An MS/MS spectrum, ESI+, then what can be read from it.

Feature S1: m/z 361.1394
209.0836:7 210.0914:6[C14H12NO+ loss of C4H9NO5] 226.0863:9[C14H12NO2+ loss of C4H9NO4] 227.0815:3[C13H11N2O2+ loss of C5H10O4] 254.0812:8[C15H12NO3+ loss of C3H9NO3] 255.0764:9 255.0892:5 257.0922:3 268.0969:4[C16H14NO3+ loss of C2H7NO3] 269.1046:8 283.0714:11[C15H11N2O4+ loss of C3H10O2] 298.0949:4 301.0815:9[C15H13N2O5+ loss of C3H8O] 315.0976:100[C16H15N2O5+ loss of C2H6O] 329.1133:78[C17H17N2O5+ loss of CH4O] 361.1395:23[C18H21N2O6+ precursor]
ID: [M+H]+ of Nitrendipine (C18H20N2O6); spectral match. CCOC(=O)C1=C(C)NC(C)=C(C(=O)OC)C1c1cccc([N+](=O)[O-])c1 Could also be CCOC(=O)C1=C(C)N=C(C)C(C(=O)OC)C1c1cccc([N+](=O)[O-])c1. Compound class: Organoheterocyclic compounds > Pyridines and derivatives.
